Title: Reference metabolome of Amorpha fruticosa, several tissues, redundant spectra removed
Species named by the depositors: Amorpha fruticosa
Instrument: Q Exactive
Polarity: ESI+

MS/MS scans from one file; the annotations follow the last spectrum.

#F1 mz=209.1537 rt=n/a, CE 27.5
peak_mz:209.1535 | ab:0.860 | assignment:C13H21O2+ precursor
peak_mz:191.1431 | ab:0.395 | assignment:C13H19O+
peak_mz:167.1431 | ab:0.573 | assignment:C11H19O+
peak_mz:153.0911 | ab:0.450 | assignment:C9H13O2+
peak_mz:151.1120 | ab:0.448 | assignment:C10H15O+
peak_mz:149.1329 | ab:0.214 | assignment:C11H17+
peak_mz:133.1011 | ab:0.372 | assignment:C10H13+
peak_mz:125.0966 | ab:0.301 | assignment:C8H13O+
peak_mz:123.0805 | ab:0.291 | assignment:C8H11O+
peak_mz:121.1014 | ab:0.413 | assignment:C9H13+
peak_mz:111.0806 | ab:0.208 | assignment:C7H11O+
peak_mz:109.1016 | ab:0.455 | assignment:C8H13+
peak_mz:109.0652 | ab:0.705 | assignment:C7H9O+
peak_mz:107.0860 | ab:0.533 | assignment:C8H11+
peak_mz:97.0655 | ab:0.339 | assignment:C6H9O+
peak_mz:95.0859 | ab:0.270 | assignment:C7H11+
peak_mz:95.0497 | ab:1.000 | assignment:C6H7O+
peak_mz:93.0705 | ab:0.354 | assignment:C7H9+
peak_mz:83.0862 | ab:0.425 | assignment:C6H11+
peak_mz:83.0498 | ab:0.996 | assignment:C5H7O+
peak_mz:81.0707 | ab:0.313 | assignment:C6H9+
peak_mz:55.0551 | ab:0.852 | assignment:C4H7+
#F2 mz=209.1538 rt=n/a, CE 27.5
peak_mz:209.1537 | ab:1.000 | assignment:C13H21O2+ precursor
peak_mz:191.1431 | ab:0.914 | assignment:C13H19O+
peak_mz:173.1327 | ab:0.185 | assignment:C13H17+
peak_mz:165.1276 | ab:0.199 | assignment:C11H17O+
peak_mz:153.0911 | ab:0.253 | assignment:C9H13O2+
peak_mz:149.1328 | ab:0.109 | assignment:C11H17+
peak_mz:149.0596 | ab:0.116
peak_mz:135.0805 | ab:0.184 | assignment:C9H11O+
peak_mz:133.1015 | ab:0.125 | assignment:C10H13+
peak_mz:125.0963 | ab:0.569 | assignment:C8H13O+
peak_mz:121.1015 | ab:0.133 | assignment:C9H13+
peak_mz:121.0652 | ab:0.137 | assignment:C8H9O+
peak_mz:109.0654 | ab:0.153 | assignment:C7H9O+
peak_mz:107.0860 | ab:0.299 | assignment:C8H11+
peak_mz:95.0861 | ab:0.131 | assignment:C7H11+
peak_mz:95.0497 | ab:0.482 | assignment:C6H7O+
peak_mz:93.0705 | ab:0.104 | assignment:C7H9+
peak_mz:91.0548 | ab:0.138 | assignment:C7H7+
peak_mz:83.0498 | ab:0.186 | assignment:C5H7O+
peak_mz:81.0706 | ab:0.164 | assignment:C6H9+
peak_mz:69.0343 | ab:0.215 | assignment:C4H5O+
peak_mz:67.0550 | ab:0.107 | assignment:C5H7+
#F3 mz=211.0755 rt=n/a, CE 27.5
peak_mz:211.0755 | ab:1.000 | assignment:C14H11O2+ precursor
peak_mz:193.1223 | ab:0.060
peak_mz:193.0649 | ab:0.198 | assignment:C14H9O+
peak_mz:183.0807 | ab:0.203 | assignment:C13H11O+
peak_mz:165.0701 | ab:0.501 | assignment:C13H9+
peak_mz:155.0856 | ab:0.097 | assignment:C12H11+
peak_mz:141.0699 | ab:0.184 | assignment:C11H9+
peak_mz:119.0860 | ab:0.047
peak_mz:109.1016 | ab:0.077
peak_mz:105.0704 | ab:0.045
peak_mz:95.0861 | ab:0.055
peak_mz:95.0497 | ab:0.068 | assignment:C6H7O+
peak_mz:93.0705 | ab:0.043
peak_mz:91.0549 | ab:0.056 | assignment:C7H7+
peak_mz:83.0862 | ab:0.087
peak_mz:83.0499 | ab:0.130
peak_mz:81.0706 | ab:0.098
peak_mz:81.0342 | ab:0.140 | assignment:C5H5O+
peak_mz:79.0549 | ab:0.059 | assignment:C6H7+
peak_mz:69.0343 | ab:0.083 | assignment:C4H5O+
peak_mz:67.0551 | ab:0.079
peak_mz:55.0551 | ab:0.096
#F4 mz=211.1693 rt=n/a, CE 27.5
peak_mz:211.1691 | ab:0.281 | assignment:C13H23O2+ precursor
peak_mz:193.1587 | ab:0.248 | assignment:C13H21O+
peak_mz:175.1482 | ab:0.197 | assignment:C13H19+
peak_mz:155.1067 | ab:0.251 | assignment:C9H15O2+
peak_mz:137.0962 | ab:0.458 | assignment:C9H13O+
peak_mz:135.1170 | ab:0.563 | assignment:C10H15+
peak_mz:133.1013 | ab:0.225 | assignment:C10H13+
peak_mz:119.0859 | ab:0.214
peak_mz:109.1016 | ab:1.000 | assignment:C8H13+
peak_mz:107.0860 | ab:0.354 | assignment:C8H11+
peak_mz:105.0704 | ab:0.149 | assignment:C8H9+
peak_mz:99.0810 | ab:0.598 | assignment:C6H11O+
peak_mz:95.0861 | ab:0.616 | assignment:C7H11+
peak_mz:95.0497 | ab:0.742 | assignment:C6H7O+
peak_mz:93.0704 | ab:0.197 | assignment:C7H9+
peak_mz:83.0862 | ab:0.148 | assignment:C6H11+
peak_mz:83.0497 | ab:0.165 | assignment:C5H7O+
peak_mz:81.0706 | ab:0.340 | assignment:C6H9+
peak_mz:71.0500 | ab:0.161 | assignment:C4H7O+
peak_mz:69.0707 | ab:0.169 | assignment:C5H9+
peak_mz:67.0551 | ab:0.394 | assignment:C5H7+
peak_mz:55.0551 | ab:0.265 | assignment:C4H7+
#F5 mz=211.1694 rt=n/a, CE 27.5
peak_mz:211.1692 | ab:0.259 | assignment:C13H23O2+ precursor
peak_mz:193.1587 | ab:0.182 | assignment:C13H21O+
peak_mz:175.1483 | ab:0.163 | assignment:C13H19+
peak_mz:155.1068 | ab:0.298 | assignment:C9H15O2+
peak_mz:137.0963 | ab:0.351 | assignment:C9H13O+
peak_mz:135.1171 | ab:0.258 | assignment:C10H15+
peak_mz:133.1014 | ab:0.138 | assignment:C10H13+
peak_mz:119.0861 | ab:0.147
peak_mz:109.1016 | ab:0.668 | assignment:C8H13+
peak_mz:107.0859 | ab:0.173 | assignment:C8H11+
peak_mz:99.0810 | ab:1.000 | assignment:C6H11O+
peak_mz:99.0445 | ab:0.156 | assignment:C5H7O2+
peak_mz:95.0861 | ab:0.513 | assignment:C7H11+
peak_mz:95.0497 | ab:0.579 | assignment:C6H7O+
peak_mz:93.0705 | ab:0.170 | assignment:C7H9+
peak_mz:85.0655 | ab:0.102 | assignment:C5H9O+
peak_mz:83.0862 | ab:0.126 | assignment:C6H11+
peak_mz:81.0706 | ab:0.238 | assignment:C6H9+
peak_mz:71.0500 | ab:0.132 | assignment:C4H7O+
peak_mz:69.0707 | ab:0.105 | assignment:C5H9+
peak_mz:67.0551 | ab:0.276 | assignment:C5H7+
peak_mz:55.0551 | ab:0.211 | assignment:C4H7+
#F6 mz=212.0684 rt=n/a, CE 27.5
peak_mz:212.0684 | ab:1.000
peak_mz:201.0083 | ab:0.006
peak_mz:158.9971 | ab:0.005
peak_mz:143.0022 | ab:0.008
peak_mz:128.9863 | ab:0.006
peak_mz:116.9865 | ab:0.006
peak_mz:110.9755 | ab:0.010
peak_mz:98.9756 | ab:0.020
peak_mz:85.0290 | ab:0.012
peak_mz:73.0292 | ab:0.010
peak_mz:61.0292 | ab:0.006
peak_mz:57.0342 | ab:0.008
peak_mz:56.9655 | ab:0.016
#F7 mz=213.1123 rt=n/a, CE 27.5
peak_mz:213.1115 | ab:0.238 | assignment:C11H17O4+ precursor
peak_mz:195.1018 | ab:0.185 | assignment:C11H15O3+
peak_mz:177.0912 | ab:0.271 | assignment:C11H13O2+
peak_mz:167.0706 | ab:1.000 | assignment:C9H11O3+
peak_mz:165.0910 | ab:0.078 | assignment:C10H13O2+
peak_mz:163.0755 | ab:0.261 | assignment:C10H11O2+
peak_mz:149.0963 | ab:0.152 | assignment:C10H13O+
peak_mz:147.0808 | ab:0.074 | assignment:C10H11O+
peak_mz:135.0807 | ab:0.212 | assignment:C9H11O+
peak_mz:131.0857 | ab:0.109 | assignment:C10H11+
peak_mz:123.0444 | ab:0.083 | assignment:C7H7O2+
peak_mz:121.1014 | ab:0.173 | assignment:C9H13+
peak_mz:119.0859 | ab:0.186 | assignment:C9H11+
peak_mz:107.0860 | ab:0.255 | assignment:C8H11+
peak_mz:107.0496 | ab:0.601 | assignment:C7H7O+
peak_mz:105.0704 | ab:0.154 | assignment:C8H9+
peak_mz:103.0547 | ab:0.085 | assignment:C8H7+
peak_mz:98.9759 | ab:0.098
peak_mz:93.0705 | ab:0.105 | assignment:C7H9+
peak_mz:91.0549 | ab:0.123 | assignment:C7H7+
peak_mz:79.0559 | ab:0.140
peak_mz:70.0668 | ab:0.097
#F8 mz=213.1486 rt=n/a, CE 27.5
peak_mz:195.0655 | ab:0.083
peak_mz:181.1224 | ab:0.404 | assignment:C11H17O2+
peak_mz:163.1119 | ab:0.232 | assignment:C11H15O+
peak_mz:153.1277 | ab:0.055 | assignment:C10H17O+
peak_mz:145.1014 | ab:0.160 | assignment:C11H13+
peak_mz:139.0752 | ab:0.057 | assignment:C8H11O2+
peak_mz:135.1170 | ab:0.209 | assignment:C10H15+
peak_mz:135.0806 | ab:0.134 | assignment:C9H11O+
peak_mz:125.0600 | ab:0.270 | assignment:C7H9O2+
peak_mz:111.0445 | ab:1.000 | assignment:C6H7O2+
peak_mz:109.0653 | ab:0.053 | assignment:C7H9O+
peak_mz:107.0860 | ab:0.201 | assignment:C8H11+
peak_mz:105.0704 | ab:0.066 | assignment:C8H9+
peak_mz:97.0655 | ab:0.065 | assignment:C6H9O+
peak_mz:95.0861 | ab:0.131 | assignment:C7H11+
peak_mz:93.0705 | ab:0.141 | assignment:C7H9+
peak_mz:91.0547 | ab:0.058 | assignment:C7H7+
peak_mz:85.0654 | ab:0.055 | assignment:C5H9O+
peak_mz:83.0498 | ab:0.084 | assignment:C5H7O+
peak_mz:81.0706 | ab:0.066 | assignment:C6H9+
peak_mz:57.0708 | ab:0.109 | assignment:C4H9+
peak_mz:55.0551 | ab:0.200 | assignment:C4H7+

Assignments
F1 (209.1537): Ion formula C13H21O2+; adduct and structure open. Confidence 1.00.
F2 (209.1538): Ion formula C13H21O2+; adduct and structure open. Confidence 1.00.
F3 (211.0755): Ion formula C14H11O2+; adduct and structure open. Confidence 0.99.
Structure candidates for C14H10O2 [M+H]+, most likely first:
  3,4-dihydroanthracene-1,2-dione, O=C1CCc2cc3ccccc3cc2C1=O: 0.12
  3,4-dihydrophenanthrene-1,2-dione, O=C1CCc2c(ccc3ccccc23)C1=O: 0.05
  something else: 0.83
F4 (211.1693): Ion formula C13H23O2+; adduct and structure open. Confidence 0.99.
F5 (211.1694): Ion formula C13H23O2+; adduct and structure open. Confidence 0.99.
F6 (212.0684): Unknown.
F7 (213.1123): C11H17O4+; most likely C11H16O4 as [M+H]+. No structure assigned. Likely class: Phenols. Confidence 0.92.
Structure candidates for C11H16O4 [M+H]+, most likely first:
  4-(3-hydroxypropyl)-2,6-dimethoxyphenol, COc1cc(CCCO)cc(OC)c1O: 0.38
  something else: 0.62
F8 (213.1486): Ion formula C12H21O3+; adduct and structure open. Confidence 1.00.
